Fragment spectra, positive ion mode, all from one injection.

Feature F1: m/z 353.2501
# ++++ (>50%)
353.2495 [precursor]
# +++ (20-50%)
145.1020 [C11H13+], 245.1561 [C16H21O2+], 271.1720 [C18H23O2+ (loss of C6H10)], 297.1878 [C20H25O2+ (loss of C4H8)], 335.2399 [C24H31O+ (loss of H2O)]
# ++ (5-20%)
123.0853, 131.0873 [C10H11+], 157.1031 [C12H13+], 169.1038 [C13H13+], 180.0929, 183.1193 [C14H15+], 184.1251, 199.1468, 209.1352 [C16H17+], 223.1416, 225.1561, 241.1285, 243.1364 [C16H19O2+], 246.1608, 253.1579 [C18H21O+], 265.1725, 267.0974, 279.1760 [C20H23O+ (loss of C4H10O)], 285.1820, 298.1841, 310.1149, 336.2444
Annotation: Tentative composition C24H33O2+. Elutes at 4.2 min.

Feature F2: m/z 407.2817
# ++++ (>50%)
353.2487 [C24H33O2+ (loss of 3 H2O)], 389.2701 [C24H37O4+ (loss of H2O)]
# +++ (20-50%)
243.1411, 335.2372 [C24H31O+ (loss of H8O4)], 371.2557 [C24H35O3+ (loss of 2 H2O)]
# ++ (5-20%)
114.0703, 147.9699, 149.0616 [C9H9O2+], 191.1244, 195.1170 [C15H15+], 210.1645, 213.1652 [C16H21+], 219.1420, 235.1030, 244.1505, 245.1925 [C17H25O+], 261.9888, 271.1740, 277.2256, 306.1399, 307.2436 [C23H31+], 327.2735 [C23H35O+ (loss of CH4O4)], 354.2513, 360.0413, 367.3415, 372.2634, 388.7783, 407.2877
Annotation: Composition C24H39O5+; not identified further. Elutes at 4.3 min.

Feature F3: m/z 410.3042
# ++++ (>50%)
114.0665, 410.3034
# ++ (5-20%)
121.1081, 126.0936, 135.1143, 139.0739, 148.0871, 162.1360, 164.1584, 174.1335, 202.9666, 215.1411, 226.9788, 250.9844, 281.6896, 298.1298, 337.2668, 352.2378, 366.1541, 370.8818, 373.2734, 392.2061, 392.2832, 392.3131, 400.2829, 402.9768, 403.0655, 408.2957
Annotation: Unknown. Elutes at 4.5 min.

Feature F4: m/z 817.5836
# ++++ (>50%)
355.2650 [C24H35O2+], 373.2758 [C24H37O3+]
# +++ (20-50%)
356.2678
# ++ (5-20%)
374.2775, 817.5837 [precursor]
# + (<5%)
145.1028, 199.1498, 201.1627, 213.1665, 215.1825, 227.1481, 227.1814, 241.1963, 245.1546, 247.1697, 254.2034, 261.1874, 319.2400, 337.2544 [C24H33O+], 338.2558, 357.2711, 375.2810, 391.2851, 392.2914, 781.5674, 799.5733 [C48H79O9+ (loss of H2O)], 800.5785, 801.5751
Annotation: Tentative composition C48H81O10+. Elutes at 4.5 min.
Possible structures for C24H40O5 [2M+H]+ (probability): cholic acid, CC(CCC(=O)O)C1CCC2C3C(O)CC4CC(O)CCC4(C)C3CC(O)C12C (0.30); not listed (0.70)

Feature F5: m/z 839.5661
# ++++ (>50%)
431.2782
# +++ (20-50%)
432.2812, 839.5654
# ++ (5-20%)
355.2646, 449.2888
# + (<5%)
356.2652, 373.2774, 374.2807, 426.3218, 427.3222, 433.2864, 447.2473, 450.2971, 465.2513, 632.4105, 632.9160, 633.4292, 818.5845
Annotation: Composition C48H80NaO10+; not identified further. Class: Steroids and steroid derivatives. Elutes at 4.5 min.

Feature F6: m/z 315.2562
# ++++ (>50%)
279.2332 [C18H31O2+ (loss of 2 H2O)]
# +++ (20-50%)
109.1027 [C8H13+], 123.1194 [C9H15+], 280.2343, 297.2442 [C18H33O3+ (loss of H2O)]
# ++ (5-20%)
81.0708 [C6H9+], 95.0887, 121.1044, 147.1191 [C11H15+], 149.0610, 149.1349 [C11H17+], 165.1284 [C11H17O+], 179.1474, 243.2111 [C18H27+ (loss of H8O4)], 244.2181, 261.2200 [C18H29O+ (loss of 3 H2O)], 279.1918, 298.2502
# + (<5%)
85.0678, 140.1193, 191.1754, 262.2295, 279.0596, 295.9688, 305.1062, 306.1800, 307.1772, 311.0550
Annotation: Composition C18H35O4+; not identified further. Elutes at 4.9 min.

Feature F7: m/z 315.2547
# ++++ (>50%)
279.2341 [C18H31O2+ (loss of 2 H2O)]
# +++ (20-50%)
280.2359, 297.2422 [C18H33O3+ (loss of H2O)]
# ++ (5-20%)
95.0875 [C7H11+], 109.1016 [C8H13+], 121.1015 [C9H13+], 123.1183 [C9H15+], 133.1011 [C10H13+], 135.1162 [C10H15+], 149.0609, 243.2127 [C18H27+ (loss of H8O4)], 261.2237 [C18H29O+ (loss of 3 H2O)], 262.2237, 298.2489
# + (<5%)
81.0722, 83.0866 [C6H11+], 107.0841, 124.1205, 139.1088, 147.1183 [C11H15+], 149.1282, 165.1272 [C11H17O+], 173.1351, 187.1414, 202.1638, 279.1697, 281.2341, 315.2534 [precursor]
Annotation: Composition C18H35O4+; not identified further. Elutes at 4.9 min.

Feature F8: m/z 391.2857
# ++++ (>50%)
355.2649 [C24H35O2+ (loss of 2 H2O)], 373.2744 [C24H37O3+ (loss of H2O)]
# +++ (20-50%)
337.2549 [C24H33O+ (loss of 3 H2O)], 356.2695
# ++ (5-20%)
109.1026 [C8H13+], 117.0712 [C9H9+], 119.0877 [C9H11+], 133.1031 [C10H13+], 135.1183 [C10H15+], 145.1009 [C11H13+], 147.1169 [C11H15+], 151.1119 [C10H15O+], 157.1000, 159.1180 [C12H15+], 165.1298 [C11H17O+], 173.1313, 185.1343 [C14H17+], 191.1444 [C13H19O+], 199.1484 [C15H19+], 213.1660 [C16H21+], 241.1562, 255.2113 [C19H27+], 319.2431 [C24H31+ (loss of H8O4)], 338.2585, 357.2703, 374.2778
# + (<5%)
121.1025 [C9H13+], 200.1547
Annotation: Composition C24H39O4+; not identified further. Elutes at 4.9 min.

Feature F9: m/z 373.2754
# ++++ (>50%)
355.2649 [C24H35O2+ (loss of H2O)], 373.2758 [precursor]
# +++ (20-50%)
337.2538 [C24H33O+ (loss of 2 H2O)], 356.2677
# ++ (5-20%)
83.0853 [C6H11+], 99.0444 [C5H7O2+], 105.0738, 121.1053, 131.0840, 133.0383, 143.0894, 147.1151, 156.0916, 161.1364, 165.0920 [C10H13O2+], 172.1280, 173.1328 [C13H17+], 193.1235 [C12H17O2+], 199.1516 [C15H19+], 213.1649 [C16H21+], 227.1895, 255.2072, 319.1979, 319.2462 [C24H31+ (loss of 3 H2O)], 337.2164, 338.2596, 353.1806, 355.2203
Annotation: Composition C24H37O3+; not identified further. Elutes at 4.9 min.

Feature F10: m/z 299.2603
# ++++ (>50%)
83.0859 [C6H11+], 97.1029 [C7H13+], 111.1172 [C8H15+], 245.2254 [C18H29+ (loss of 3 H2O)], 263.2375 [C18H31O+ (loss of 2 H2O)]
# +++ (20-50%)
95.0862 [C7H11+], 109.1009 [C8H13+], 125.1333 [C9H17+], 133.1045, 135.1188 [C10H15+], 139.1131 [C9H15O+], 147.1143, 153.1291 [C10H17O+], 163.1489 [C12H19+], 165.1291, 167.1431 [C11H19O+], 179.1448, 181.1635, 193.1568, 199.1687 [C12H23O2+], 207.1757, 281.2476 [C18H33O2+ (loss of H2O)], 299.2637
# ++ (5-20%)
93.0719 [C7H9+], 151.1120 [C10H15O+], 165.1647 [C12H21+], 175.1540, 225.1872 [C14H25O2+ (loss of C4H10O)]
Annotation: Composition C18H35O3+; not identified further. Elutes at 4.9 min.

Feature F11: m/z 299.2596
# ++++ (>50%)
83.0862 [C6H11+], 97.1018 [C7H13+], 245.2275 [C18H29+ (loss of 3 H2O)], 263.2387 [C18H31O+ (loss of 2 H2O)]
# +++ (20-50%)
95.0866 [C7H11+], 109.1026 [C8H13+], 111.1174 [C8H15+], 125.1330 [C9H17+], 147.1181 [C11H15+], 193.1601, 264.2423, 281.2483 [C18H33O2+ (loss of H2O)], 299.2585 [precursor]
# ++ (5-20%)
81.0709 [C6H9+], 123.1179 [C9H15+], 133.1031 [C10H13+], 135.1179 [C10H15+], 137.1344 [C10H17+], 149.1337 [C11H17+], 151.1129 [C10H15O+], 161.1346 [C12H17+], 163.1472 [C12H19+], 165.1291, 167.1443 [C11H19O+], 179.1439, 185.1563 [C11H21O2+], 189.1672, 207.1777
Annotation: Composition C18H35O3+; not identified further. Elutes at 4.9 min.

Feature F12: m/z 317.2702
# ++++ (>50%)
97.1016 [C7H13+], 245.2279 [C18H29+ (loss of H8O4)], 263.2384 [C18H31O+ (loss of 3 H2O)]
# +++ (20-50%)
83.0861 [C6H11+], 111.1173 [C8H15+], 125.1332 [C9H17+], 147.1180 [C11H15+], 264.2415, 281.2486 [C18H33O2+ (loss of 2 H2O)], 299.2601 [C18H35O3+ (loss of H2O)]
# ++ (5-20%)
81.0706 [C6H9+], 95.0862 [C7H11+], 109.1025 [C8H13+], 119.0866 [C9H11+], 121.1020 [C9H13+], 123.1181 [C9H15+], 133.1026 [C10H13+], 135.1175 [C10H15+], 139.1493 [C10H19+], 149.1357, 151.1124 [C10H15O+], 161.1330 [C12H17+], 163.1487 [C12H19+], 165.1288 [C11H17O+], 175.1498, 179.1440, 181.1601, 193.1581
Annotation: Ion C18H37O4+, likely [M+H]+ of C18H36O4; structure open. Class: Fatty Acyls. Elutes at 4.9 min.

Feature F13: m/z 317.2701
# ++++ (>50%)
263.2382 [C18H31O+ (loss of 3 H2O)]
# +++ (20-50%)
83.0861 [C6H11+], 97.1016 [C7H13+], 111.1175 [C8H15+], 125.1326 [C9H17+], 245.2281 [C18H29+ (loss of H8O4)], 264.2405, 281.2483 [C18H33O2+ (loss of 2 H2O)], 299.2594 [C18H35O3+ (loss of H2O)]
# ++ (5-20%)
81.0708 [C6H9+], 95.0860 [C7H11+], 109.1018 [C8H13+], 119.0871 [C9H11+], 123.1180 [C9H15+], 133.1021 [C10H13+], 135.1178 [C10H15+], 139.1509, 147.1175 [C11H15+], 149.1337 [C11H17+], 151.1119 [C10H15O+], 161.1343 [C12H17+], 165.1294 [C11H17O+], 175.1500, 179.1440, 189.1644, 199.1687 [C12H23O2+], 211.1699, 246.2309
Annotation: Ion C18H37O4+, likely [M+H]+ of C18H36O4; structure open. Class: Fatty Acyls. Elutes at 4.9 min.

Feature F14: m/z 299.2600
# ++++ (>50%)
97.1029 [C7H13+], 245.2282 [C18H29+ (loss of 3 H2O)], 263.2400 [C18H31O+ (loss of 2 H2O)]
# +++ (20-50%)
83.0865 [C6H11+], 111.1183 [C8H15+], 125.1338 [C9H17+], 161.1325 [C12H17+], 163.1480 [C12H19+], 165.1299, 179.1427, 264.2422, 281.2499 [C18H33O2+ (loss of H2O)]
# ++ (5-20%)
81.0704 [C6H9+], 95.0857 [C7H11+], 119.0864 [C9H11+], 123.1187 [C9H15+], 133.1010 [C10H13+], 139.1105, 139.1474 [C10H19+], 149.1342 [C11H17+], 167.1440 [C11H19O+], 193.1574, 199.1691 [C12H23O2+], 207.1773, 211.1710 [C13H23O2+ (loss of C5H12O)], 246.2332, 282.2539, 299.2576 [precursor]
Annotation: Composition C18H35O3+; not identified further. Elutes at 4.9 min.

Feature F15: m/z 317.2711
# ++++ (>50%)
263.2381 [C18H31O+ (loss of 3 H2O)]
# +++ (20-50%)
83.0865 [C6H11+], 97.1013 [C7H13+], 111.1173 [C8H15+], 119.0865 [C9H11+], 125.1332 [C9H17+], 245.2251 [C18H29+ (loss of H8O4)], 281.2519 [C18H33O2+ (loss of 2 H2O)], 299.2595 [C18H35O3+ (loss of H2O)]
# ++ (5-20%)
81.0717 [C6H9+], 95.0842 [C7H11+], 109.1011 [C8H13+], 121.1016 [C9H13+], 123.1177 [C9H15+], 133.1008 [C10H13+], 135.1175 [C10H15+], 137.0981 [C9H13O+], 147.1166 [C11H15+], 149.1346 [C11H17+], 161.1339 [C12H17+], 163.1485 [C12H19+], 165.1278 [C11H17O+], 169.1216 [C10H17O2+], 175.1505, 181.1597, 193.1600, 246.2324, 264.2413
Annotation: Ion C18H37O4+, likely [M+H]+ of C18H36O4; structure open. Elutes at 4.9 min.

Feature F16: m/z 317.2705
# ++++ (>50%)
97.1017 [C7H13+], 263.2385 [C18H31O+ (loss of 3 H2O)]
# +++ (20-50%)
83.0861 [C6H11+], 111.1173 [C8H15+], 125.1326 [C9H17+], 245.2278 [C18H29+ (loss of H8O4)], 281.2491 [C18H33O2+ (loss of 2 H2O)], 299.2597 [C18H35O3+ (loss of H2O)]
# ++ (5-20%)
81.0703 [C6H9+], 95.0859 [C7H11+], 119.0872 [C9H11+], 121.1020 [C9H13+], 123.1179 [C9H15+], 133.1030 [C10H13+], 139.1492 [C10H19+], 147.1174 [C11H15+], 151.1117 [C10H15O+], 153.1648 [C11H21+], 163.1490 [C12H19+], 165.1287 [C11H17O+], 175.1505, 179.1455, 185.1556 [C11H21O2+], 189.1645, 193.1604, 199.1697 [C12H23O2+], 211.1709, 264.2415
Annotation: Ion C18H37O4+, likely [M+H]+ of C18H36O4; structure open. Elutes at 5.0 min.

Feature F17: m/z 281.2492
# ++++ (>50%)
83.0854 [C6H11+], 97.1019 [C7H13+], 263.2381 [C18H31O+ (loss of H2O)]
# +++ (20-50%)
81.0703 [C6H9+], 119.0867 [C9H11+], 123.1173 [C9H15+], 133.1024 [C10H13+], 161.1337, 221.2302 [C16H29+ (loss of C2H4O2)], 245.2261 [C18H29+ (loss of 2 H2O)], 246.2290, 281.2476 [precursor]
# ++ (5-20%)
95.0863 [C7H11+], 97.0626, 111.0809 [C7H11O+], 111.1190 [C8H15+], 121.1020 [C9H13+], 125.0988, 139.1140 [C9H15O+], 141.0943, 147.1209, 149.1279, 151.1144 [C10H15O+], 153.1656 [C11H21+], 199.1697 [C12H23O2+ (loss of C6H10)], 222.2371, 225.1827, 264.2465
Annotation: Composition C18H33O2+; not identified further. Elutes at 5.0 min.

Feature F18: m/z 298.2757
# ++++ (>50%)
280.2653 [C18H34NO+ (loss of H2O)]
# +++ (20-50%)
281.2666
# ++ (5-20%)
81.0725, 85.0631, 95.0834, 108.0764, 123.1221, 137.1345 [C10H17+], 147.1189 [C11H15+], 149.1380, 158.0722, 162.1135, 170.0700, 172.1220, 181.0307, 187.7985, 192.0681, 201.1301, 219.9677, 226.9862, 249.1249, 250.2585, 261.0963, 262.2465, 263.2442, 274.0941, 277.0492, 279.2372
Annotation: Composition C18H36NO2+; not identified further. Elutes at 5.1 min.

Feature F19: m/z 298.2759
# ++++ (>50%)
279.2334, 280.2659 [C18H34NO+ (loss of H2O)]
# ++ (5-20%)
79.0525, 81.0705 [C6H9+], 95.0886, 99.0792 [C6H11O+], 141.1247, 147.1155, 261.2280, 280.2349, 281.2668, 298.2733 [precursor]
# + (<5%)
82.0752, 93.0675, 105.0708 [C8H9+], 107.9681, 109.0993, 153.0727, 189.9697, 195.1288, 205.1718, 243.2139, 250.2620, 251.2429, 253.1072, 262.2322, 280.1097, 282.2680
Annotation: Composition C18H36NO2+; not identified further. Elutes at 5.1 min.

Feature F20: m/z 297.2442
# ++++ (>50%)
279.2342 [C18H31O2+ (loss of H2O)]
# +++ (20-50%)
297.2436 [precursor]
# ++ (5-20%)
81.0705 [C6H9+], 95.0861 [C7H11+], 99.0807 [C6H11O+], 121.1014 [C9H13+], 147.1189 [C11H15+], 243.2152, 261.2216 [C18H29O+ (loss of 2 H2O)], 280.2378
# + (<5%)
83.0495, 93.0701, 97.1025, 107.0837, 109.1026, 123.1171 [C9H15+], 135.1171, 137.1335, 139.1133 [C9H15O+], 140.1161, 153.1270, 163.1474, 165.1261, 187.1338, 203.1280, 262.2248, 281.2438, 281.2749
Annotation: Ion C18H33O3+, likely [M+H]+ of C18H32O3; structure open. Elutes at 5.1 min.

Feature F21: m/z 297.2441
# ++++ (>50%)
279.2334 [C18H31O2+ (loss of H2O)]
# +++ (20-50%)
280.2364, 297.2439 [precursor]
# ++ (5-20%)
81.0707 [C6H9+], 95.0857 [C7H11+], 99.0813 [C6H11O+], 121.1023 [C9H13+], 139.1130 [C9H15O+], 147.1179 [C11H15+], 261.2221 [C18H29O+ (loss of 2 H2O)]
# + (<5%)
79.0547, 83.0869, 93.0703, 97.1013, 107.0870, 109.1025, 111.1184, 123.1180, 135.1188, 137.1324, 149.1343, 165.1294, 181.1600, 187.1348, 195.1406, 203.1290, 243.2134 [C18H27+ (loss of 3 H2O)], 262.2266
Annotation: Ion C18H33O3+, likely [M+H]+ of C18H32O3; structure open. Elutes at 5.1 min.

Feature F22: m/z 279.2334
# ++++ (>50%)
279.2343 [precursor]
# +++ (20-50%)
261.2253 [C18H29O+ (loss of H2O)]
# ++ (5-20%)
81.0699 [C6H9+], 93.0732, 95.0866 [C7H11+], 99.0810 [C6H11O+], 105.0718 [C8H9+], 109.1023 [C8H13+], 121.1020 [C9H13+], 123.1177 [C9H15+], 125.0963 [C8H13O+], 135.1157 [C10H15+], 147.1204, 163.1492 [C12H19+], 167.1365, 174.1295
# + (<5%)
117.0744, 133.0991, 134.1074, 145.1013 [C11H13+], 149.1357, 177.1627 [C13H21+], 179.1758, 180.1459, 181.1639, 211.1435, 217.1123, 233.2335
Annotation: Composition C18H31O2+; not identified further. Elutes at 5.1 min.

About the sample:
Source: Homo sapiens
Instrument: impact
Preparation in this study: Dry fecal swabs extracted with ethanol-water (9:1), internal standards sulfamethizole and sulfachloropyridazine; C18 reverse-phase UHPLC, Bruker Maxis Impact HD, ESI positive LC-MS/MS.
Material: feces
Clinical group: healthy
Method: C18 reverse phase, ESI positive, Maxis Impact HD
Extract: ethanol-water (9:1)
Time: day 2
Title: Malawi Legume Study
